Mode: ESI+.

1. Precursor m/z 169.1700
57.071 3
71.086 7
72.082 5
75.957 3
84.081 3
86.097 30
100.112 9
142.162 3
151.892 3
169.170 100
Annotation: Composition C10H21N2+; not identified further. tR 4.1 min.
Annotated peaks: 57.071 C4H9+ loss of C6H12N2 | 71.086 C5H11+ loss of C5H10N2 | 72.082 C4H10N+ loss of C6H11N | 84.081 C5H10N+ loss of C5H11N | 86.097 C5H12N+ loss of C5H9N | 100.112 C6H14N+ loss of C4H7N | 169.170 C10H21N2+ precursor

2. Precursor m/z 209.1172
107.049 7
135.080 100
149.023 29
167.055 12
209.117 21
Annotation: Composition C12H17O3+; not identified further. Possibly formed in the source. tR 3.8 min.
Annotated peaks: 107.049 C7H7O+ loss of C5H10O2 | 135.080 C9H11O+ loss of C3H6O2 | 209.117 C12H17O3+ precursor

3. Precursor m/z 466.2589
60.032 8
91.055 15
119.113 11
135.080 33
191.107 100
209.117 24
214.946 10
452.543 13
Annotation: Likely formula C28H32O5 ([M+NH4]+, ion C28H36NO5+). Likely class: Benzene and substituted derivatives. tR 3.9 min.
Chance of each structure for C28H32O5 [M+NH4]+: CC(C)(c1ccc(OCC(O)COCc2ccccc2)cc1)c1ccc(OCC2CO2)cc1 (in silico) (19%) | not listed (81%)
Annotated peaks: 91.055 C7H7+ | 135.080 C9H11O+ | 191.107 C12H15O2+ | 209.117 C12H17O3+

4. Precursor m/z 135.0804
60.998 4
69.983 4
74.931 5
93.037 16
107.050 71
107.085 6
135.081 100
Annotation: Composition C9H11O+; not identified further. tR 3.8 min.
Annotated peaks: 107.050 C7H7O+ loss of C2H4 | 107.085 C8H11+ loss of CO | 135.081 C9H11O+ precursor

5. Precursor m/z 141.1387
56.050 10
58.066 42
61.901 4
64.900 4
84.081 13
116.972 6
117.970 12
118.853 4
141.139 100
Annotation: Composition C8H17N2+; not identified further. tR 4.4 min.
Annotated peaks: 56.050 C3H6N+ loss of C5H11N | 58.066 C3H8N+ loss of C5H9N | 84.081 C5H10N+ loss of C3H7N | 141.139 C8H17N2+ precursor

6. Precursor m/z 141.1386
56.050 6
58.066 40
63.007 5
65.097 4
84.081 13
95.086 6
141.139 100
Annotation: Composition C8H17N2+; not identified further. tR 3.7 min.
Annotated peaks: 56.050 C3H6N+ loss of C5H11N | 58.066 C3H8N+ loss of C5H9N | 84.081 C5H10N+ loss of C3H7N | 95.086 C7H11+ loss of CH6N2 | 141.139 C8H17N2+ precursor

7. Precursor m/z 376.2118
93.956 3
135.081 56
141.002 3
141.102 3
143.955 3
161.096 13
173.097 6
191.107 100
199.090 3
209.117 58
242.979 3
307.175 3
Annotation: Putatively Bisphenol A (2,3-dihydroxypropyl) glycidyl ether (C21H26O5, [M+NH4]+): OCC(O)COc1ccc(C(C)(C)c2ccc(OCC3CO3)cc2)cc1. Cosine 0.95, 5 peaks. tR 4.6 min.
Annotated peaks: 135.081 C9H11O+ | 161.096 C11H13O+ | 173.097 C12H13O+ | 191.107 C12H15O2+ (piece *C(C)(C)c1ccc(OCC2CO2)cc1) | 209.117 C12H17O3+ (piece *C(C)(C)c1ccc(OCC(O)CO)cc1)

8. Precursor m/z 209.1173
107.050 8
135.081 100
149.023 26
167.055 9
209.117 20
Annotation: Composition C12H17O3+; not identified further. Possibly formed in the source. tR 4.7 min.
Annotated peaks: 107.050 C7H7O+ loss of C5H10O2 | 135.081 C9H11O+ loss of C3H6O2 | 209.117 C12H17O3+ precursor

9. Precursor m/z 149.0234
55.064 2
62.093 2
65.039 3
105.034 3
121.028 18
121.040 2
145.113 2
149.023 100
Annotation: Composition C8H5O3+; not identified further. tR 3.7 min.
Annotated peaks: 65.039 C5H5+ loss of C3O3 | 105.034 C7H5O+ loss of CO2 | 121.028 C7H5O2+ loss of CO | 149.023 C8H5O3+ precursor

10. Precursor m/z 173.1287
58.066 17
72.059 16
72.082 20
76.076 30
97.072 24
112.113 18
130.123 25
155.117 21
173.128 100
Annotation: Composition C8H17N2O2+; not identified further. tR 4.9 min.
Annotated peaks: 58.066 C3H8N+ loss of C5H9NO2 | 72.082 C4H10N+ loss of C4H7NO2 | 76.076 C3H10NO+ loss of C5H7NO | 112.113 C7H14N+ loss of CH3NO2 | 130.123 C7H16NO+ loss of HNCO | 155.117 C8H15N2O+ loss of H2O | 173.128 C8H17N2O2+ precursor

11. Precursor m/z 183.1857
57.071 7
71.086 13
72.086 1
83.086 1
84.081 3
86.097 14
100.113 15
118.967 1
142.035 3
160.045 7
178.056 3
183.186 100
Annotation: Composition C11H23N2+; not identified further. tR 4.5 min.
Annotated peaks: 57.071 C4H9+ loss of C7H14N2 | 71.086 C5H11+ loss of C6H12N2 | 83.086 C6H11+ loss of C5H12N2 | 84.081 C5H10N+ loss of C6H13N | 86.097 C5H12N+ loss of C6H11N | 100.113 C6H14N+ loss of C5H9N | 183.186 C11H23N2+ precursor

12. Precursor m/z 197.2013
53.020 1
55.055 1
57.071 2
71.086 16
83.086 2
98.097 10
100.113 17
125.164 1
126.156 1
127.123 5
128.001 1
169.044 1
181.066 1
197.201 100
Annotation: Composition C12H25N2+; not identified further. tR 3.7 min.
Annotated peaks: 55.055 C4H7+ loss of C8H18N2 | 57.071 C4H9+ loss of C8H16N2 | 71.086 C5H11+ loss of C7H14N2 | 83.086 C6H11+ loss of C6H14N2 | 98.097 C6H12N+ loss of C6H13N | 100.113 C6H14N+ loss of C6H11N | 127.123 C7H15N2+ loss of C5H10 | 197.201 C12H25N2+ precursor

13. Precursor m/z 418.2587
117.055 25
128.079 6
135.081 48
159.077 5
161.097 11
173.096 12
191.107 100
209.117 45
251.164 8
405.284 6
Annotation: Likely formula C24H32O5 ([M+NH4]+, ion C24H36NO5+). Likely class: Benzene and substituted derivatives. tR 4.0 min.
Chance of each structure for C24H32O5 [M+NH4]+: CCCOCC(O)COc1ccc(C(C)(C)c2ccc(OCC3CO3)cc2)cc1 (27%) | CC(C)OCC(O)COc1ccc(C(C)(C)c2ccc(OCC3CO3)cc2)cc1 (in silico) (16%) | not listed (57%)
Annotated peaks: 117.055 C5H9O3+ | 135.081 C9H11O+ | 161.097 C11H13O+ | 173.096 C12H13O+ | 191.107 C12H15O2+ | 209.117 C12H17O3+ | 251.164 C15H23O3+ loss of C9H13NO2

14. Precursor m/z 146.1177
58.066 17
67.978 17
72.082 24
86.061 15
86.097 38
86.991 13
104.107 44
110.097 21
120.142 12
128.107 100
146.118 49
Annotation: Composition C7H16NO2+; not identified further. tR 5.0 min.
Annotated peaks: 58.066 C3H8N+ loss of C4H8O2 | 72.082 C4H10N+ loss of C3H6O2 | 86.061 C4H8NO+ loss of C3H8O | 86.097 C5H12N+ loss of C2H4O2 | 104.107 C5H14NO+ loss of C2H2O | 110.097 C7H12N+ loss of 2 H2O | 128.107 C7H14NO+ loss of H2O | 146.118 C7H16NO2+ precursor

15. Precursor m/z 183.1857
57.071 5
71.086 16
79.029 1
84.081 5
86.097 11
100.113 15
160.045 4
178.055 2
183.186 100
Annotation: Composition C11H23N2+; not identified further. tR 3.7 min.
Annotated peaks: 57.071 C4H9+ loss of C7H14N2 | 71.086 C5H11+ loss of C6H12N2 | 84.081 C5H10N+ loss of C6H13N | 86.097 C5H12N+ loss of C6H11N | 100.113 C6H14N+ loss of C5H9N | 183.186 C11H23N2+ precursor

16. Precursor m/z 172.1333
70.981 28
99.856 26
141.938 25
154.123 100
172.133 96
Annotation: Composition C9H18NO2+; not identified further. tR 4.7 min.
Annotated peaks: 154.123 C9H16NO+ loss of H2O | 172.133 C9H18NO2+ precursor

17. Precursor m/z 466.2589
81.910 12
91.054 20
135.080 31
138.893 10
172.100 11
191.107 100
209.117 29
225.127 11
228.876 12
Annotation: Likely formula C28H32O5 ([M+NH4]+, ion C28H36NO5+). Likely class: Benzene and substituted derivatives. tR 4.5 min.
Chance of each structure for C28H32O5 [M+NH4]+: CC(C)(c1ccc(OCC(O)COCc2ccccc2)cc1)c1ccc(OCC2CO2)cc1 (in silico) (19%) | not listed (81%)
Annotated peaks: 91.054 C7H7+ | 135.080 C9H11O+ | 191.107 C12H15O2+ | 209.117 C12H17O3+ | 225.127 C16H17O+

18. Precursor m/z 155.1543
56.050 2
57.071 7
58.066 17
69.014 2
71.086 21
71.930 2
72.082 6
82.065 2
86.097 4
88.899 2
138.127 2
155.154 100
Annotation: Likely formula C9H18N2 ([M+H]+, ion C9H19N2+). tR 3.8 min.
Annotated peaks: 56.050 C3H6N+ loss of C6H13N | 57.071 C4H9+ loss of C5H10N2 | 58.066 C3H8N+ loss of C6H11N | 71.086 C5H11+ loss of C4H8N2 | 72.082 C4H10N+ loss of C5H9N | 82.065 C5H8N+ loss of C4H11N | 86.097 C5H12N+ loss of C4H7N | 138.127 C9H16N+ loss of NH3 | 155.154 C9H19N2+ precursor

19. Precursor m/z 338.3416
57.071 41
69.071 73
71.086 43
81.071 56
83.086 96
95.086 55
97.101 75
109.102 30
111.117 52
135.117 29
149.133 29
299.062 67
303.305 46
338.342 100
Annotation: Lipid FA 22:1 amide (C22H43NO, [M+H]+); chains and positions are not fixed. tR 3.7 min.
Annotated peaks: 57.071 C4H9+ | 69.071 C5H9+ | 71.086 C5H11+ | 81.071 C6H9+ | 83.086 C6H11+ | 95.086 C7H11+ | 97.101 C7H13+ | 109.102 C8H13+ | 111.117 C8H15+ | 135.117 C10H15+ | 149.133 C11H17+ loss of C11H27NO | 303.305 C22H39+ loss of H2O + NH3 | 338.342 C22H44NO+ precursor

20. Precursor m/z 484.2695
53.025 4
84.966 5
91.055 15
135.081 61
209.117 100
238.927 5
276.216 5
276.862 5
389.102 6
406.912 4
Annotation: Likely formula C28H34O6 ([M+NH4]+, ion C28H38NO6+). Likely class: Benzene and substituted derivatives. tR 4.0 min.
Chance of each structure for C28H34O6 [M+NH4]+: CC(C)(c1ccc(OCC(O)CO)cc1)c1ccc(OCC(O)COCc2ccccc2)cc1 (in silico) (22%) | not listed (78%)
Annotated peaks: 91.055 C7H7+ | 135.081 C9H11O+ | 209.117 C12H17O3+ | 276.216 C14H30NO4+

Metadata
Sample origin: Homo sapiens
Instrument: Thermo Scientific Q Exactive Orbitrap
Study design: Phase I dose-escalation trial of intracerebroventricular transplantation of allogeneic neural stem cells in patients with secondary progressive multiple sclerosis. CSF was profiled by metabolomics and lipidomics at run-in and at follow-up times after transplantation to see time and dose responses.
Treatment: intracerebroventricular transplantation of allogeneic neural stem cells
Method: lipidomics positive mode
Material: cerebrospinal fluid
Clinical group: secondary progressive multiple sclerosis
Time: run-in start (before transplantation)
Study: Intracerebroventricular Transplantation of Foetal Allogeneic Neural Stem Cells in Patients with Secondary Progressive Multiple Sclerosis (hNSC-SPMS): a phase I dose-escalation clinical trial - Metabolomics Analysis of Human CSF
